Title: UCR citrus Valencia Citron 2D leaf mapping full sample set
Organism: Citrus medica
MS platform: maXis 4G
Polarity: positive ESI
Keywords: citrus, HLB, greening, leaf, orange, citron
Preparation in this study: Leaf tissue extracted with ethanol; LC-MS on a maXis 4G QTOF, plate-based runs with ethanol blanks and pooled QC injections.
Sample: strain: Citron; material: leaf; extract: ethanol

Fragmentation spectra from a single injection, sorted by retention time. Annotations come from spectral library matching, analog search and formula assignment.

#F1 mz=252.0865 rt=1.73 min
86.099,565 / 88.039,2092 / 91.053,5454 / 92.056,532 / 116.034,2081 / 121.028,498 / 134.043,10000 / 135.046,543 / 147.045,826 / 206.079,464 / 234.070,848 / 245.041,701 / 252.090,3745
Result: Level 3: C12H13NO5 | [M+H]+ | Phenylacetylaspartic acid or isomer | O=C(O)CC(NC(=O)Cc1ccccc1)C(=O)O.
Assigned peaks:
- 134.043 = C4H8NO4+ (C8H6O lost)
- 116.034 = C4H6NO3+ (C8H8O2 lost)
- 91.053 = C7H7+ (C5H7NO5 lost)
- 88.039 = C3H6NO2+ (C9H8O3 lost)

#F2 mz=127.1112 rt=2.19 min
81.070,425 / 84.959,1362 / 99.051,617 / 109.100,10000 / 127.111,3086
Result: Composition C8H15O+; not identified further.
Assigned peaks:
- 127.111 = precursor
- 109.100 = C8H13+ (H2O lost)
- 81.070 = C6H9+ (C2H6O lost)

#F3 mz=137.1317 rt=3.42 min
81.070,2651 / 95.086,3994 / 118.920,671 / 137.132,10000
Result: Composition C10H17+; not identified further.
Assigned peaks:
- 137.132 = precursor
- 95.086 = C7H11+ (C3H6 lost)
- 81.070 = C6H9+ (C4H8 lost)

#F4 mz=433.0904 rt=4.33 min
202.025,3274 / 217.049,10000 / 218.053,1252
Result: Composition C24H17O8+; not identified further.
Assigned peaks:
- 217.049 = C12H9O4+

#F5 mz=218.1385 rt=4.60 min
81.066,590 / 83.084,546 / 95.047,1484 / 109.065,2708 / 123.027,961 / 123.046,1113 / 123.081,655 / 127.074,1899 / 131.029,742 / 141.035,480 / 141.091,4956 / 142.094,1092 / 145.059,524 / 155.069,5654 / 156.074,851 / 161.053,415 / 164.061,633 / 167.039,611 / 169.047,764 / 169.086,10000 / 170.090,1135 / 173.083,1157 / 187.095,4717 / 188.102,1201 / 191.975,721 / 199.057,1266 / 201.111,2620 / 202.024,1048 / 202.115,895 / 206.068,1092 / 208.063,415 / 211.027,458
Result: Composition C10H20NO4+; not identified further.
Assigned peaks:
- 201.111 = C10H17O4+ (NH3 lost)
- 187.095 = C9H15O4+ (CH5N lost)
- 169.086 = C9H13O3+ (CH7NO lost)
- 155.069 = C8H11O3+ (C2H9NO lost)
- 141.091 = C8H13O2+ (C2H7NO2 lost)
- 127.074 = C7H11O2+ (C3H9NO2 lost)
- 123.081 = C8H11O+ (C2H9NO3 lost)
- 109.065 = C7H9O+ (C3H11NO3 lost)
- 83.084 = C6H11+ (C4H9NO4 lost)

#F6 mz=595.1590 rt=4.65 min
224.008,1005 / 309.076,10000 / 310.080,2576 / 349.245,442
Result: Composition C32H28NaO10+; not identified further. Likely class: Coumarins and derivatives.

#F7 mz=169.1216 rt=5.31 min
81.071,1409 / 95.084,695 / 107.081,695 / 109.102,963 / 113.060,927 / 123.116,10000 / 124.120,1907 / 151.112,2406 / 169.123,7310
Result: C10H17O2+; most likely C10H16O2 as [M+H]+. No structure assigned.
Candidates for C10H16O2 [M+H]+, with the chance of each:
- Geranic acid, CC(C)=CCCC(C)=CC(=O)O 38%
- CC1COC(=O)C2C(C)CCC12 11%
- Chrysanthemic acid, CC(C)=CC1C(C(=O)O)C1(C)C 8%
- 2-tert-butyl-4-methyl-2,3-dihydropyran-6-one, CC1=CC(=O)OC(C(C)(C)C)C1 4%
- 6,6-dimethyl-3-propan-2-ylideneoxan-2-one, CC(C)=C1CCC(C)(C)OC1=O 3%
- not listed 36%
Assigned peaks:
- 169.123 = precursor
- 151.112 = C10H15O+ (H2O lost)
- 123.116 = C9H15+ (CH2O2 lost)
- 113.060 = C6H9O2+ (C4H8 lost)
- 109.102 = C8H13+ (C2H4O2 lost)
- 95.084 = C7H11+ (C3H6O2 lost)

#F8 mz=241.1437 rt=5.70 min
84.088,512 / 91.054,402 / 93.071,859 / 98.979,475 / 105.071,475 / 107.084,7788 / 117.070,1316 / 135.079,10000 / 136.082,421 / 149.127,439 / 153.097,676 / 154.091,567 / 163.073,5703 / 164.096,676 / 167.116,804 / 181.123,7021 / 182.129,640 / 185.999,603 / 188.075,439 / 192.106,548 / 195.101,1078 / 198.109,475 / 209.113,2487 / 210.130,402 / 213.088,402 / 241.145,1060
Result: C13H21O4+; most likely C13H20O4 as [M+H]+. No structure assigned.
Assigned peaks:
- 241.145 = precursor
- 195.101 = C11H15O3+ (C2H6O lost)
- 181.123 = C11H17O2+ (C2H4O2 lost)
- 135.079 = C9H11O+ (C4H10O3 lost)
- 117.070 = C9H9+ (C4H12O4 lost)
- 107.084 = C8H11+ (C5H10O4 lost)
- 105.071 = C8H9+ (C5H12O4 lost)
- 93.071 = C7H9+ (C6H12O4 lost)
- 91.054 = C7H7+ (C6H14O4 lost)

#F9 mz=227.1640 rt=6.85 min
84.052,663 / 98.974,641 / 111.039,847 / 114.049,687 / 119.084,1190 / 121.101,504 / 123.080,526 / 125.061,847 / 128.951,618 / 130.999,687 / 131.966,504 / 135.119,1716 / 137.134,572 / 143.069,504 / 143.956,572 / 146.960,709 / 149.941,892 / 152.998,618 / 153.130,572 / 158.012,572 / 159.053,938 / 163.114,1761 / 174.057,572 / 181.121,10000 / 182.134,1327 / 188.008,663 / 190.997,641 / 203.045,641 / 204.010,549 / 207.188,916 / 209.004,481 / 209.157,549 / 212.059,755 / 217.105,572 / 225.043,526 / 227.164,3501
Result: Composition C13H23O3+; not identified further.
Candidates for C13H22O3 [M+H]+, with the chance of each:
- ethyl 6-(2-oxocyclopentyl)hexanoate, CCOC(=O)CCCCCC1CCCC1=O 10%
- not listed 90%
Assigned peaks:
- 227.164 = precursor
- 181.121 = C11H17O2+ (C2H6O lost)
- 143.069 = C7H11O3+ (C6H12 lost)
- 125.061 = C7H9O2+ (C6H14O lost)
- 123.080 = C8H11O+ (C5H12O2 lost)
- 121.101 = C9H13+ (C4H10O3 lost)

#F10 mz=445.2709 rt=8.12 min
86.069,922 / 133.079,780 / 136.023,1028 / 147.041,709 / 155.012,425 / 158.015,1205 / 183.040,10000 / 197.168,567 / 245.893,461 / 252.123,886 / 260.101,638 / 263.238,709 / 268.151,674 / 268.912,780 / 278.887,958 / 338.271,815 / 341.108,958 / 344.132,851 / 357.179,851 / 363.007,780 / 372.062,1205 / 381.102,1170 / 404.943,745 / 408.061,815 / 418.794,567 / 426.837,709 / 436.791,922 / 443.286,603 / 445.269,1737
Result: Composition C23H42O6P+; not identified further. This ion alone may not settle the call.
Assigned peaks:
- 445.269 = precursor
- 357.179 = C18H30O5P+ (C5H12O lost)
- 183.040 = C5H12O5P+

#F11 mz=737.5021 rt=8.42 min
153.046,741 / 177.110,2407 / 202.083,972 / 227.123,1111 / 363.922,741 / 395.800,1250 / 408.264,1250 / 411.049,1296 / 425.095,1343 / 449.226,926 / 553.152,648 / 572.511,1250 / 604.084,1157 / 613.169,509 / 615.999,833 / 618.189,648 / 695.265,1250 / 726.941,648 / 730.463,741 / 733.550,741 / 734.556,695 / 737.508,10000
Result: No confident match or formula.

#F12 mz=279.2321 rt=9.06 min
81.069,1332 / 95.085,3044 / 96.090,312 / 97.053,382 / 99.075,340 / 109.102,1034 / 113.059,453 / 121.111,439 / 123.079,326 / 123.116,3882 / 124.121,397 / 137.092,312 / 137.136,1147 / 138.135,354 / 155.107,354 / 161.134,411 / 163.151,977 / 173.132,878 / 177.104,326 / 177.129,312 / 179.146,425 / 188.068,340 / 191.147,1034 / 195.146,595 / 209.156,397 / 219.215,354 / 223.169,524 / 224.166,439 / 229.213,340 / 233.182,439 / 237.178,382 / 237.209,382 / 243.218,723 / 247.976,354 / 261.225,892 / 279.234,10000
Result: Composition C18H31O2+; not identified further.
Assigned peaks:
- 279.234 = precursor
- 223.169 = C14H23O2+ (C4H8 lost)
- 155.107 = C9H15O2+ (C9H16 lost)
- 123.116 = C9H15+ (C9H16O2 lost)
- 113.059 = C6H9O2+ (C12H22 lost)
- 109.102 = C8H13+ (C10H18O2 lost)
- 95.085 = C7H11+ (C11H20O2 lost)
- 81.069 = C6H9+ (C12H22O2 lost)
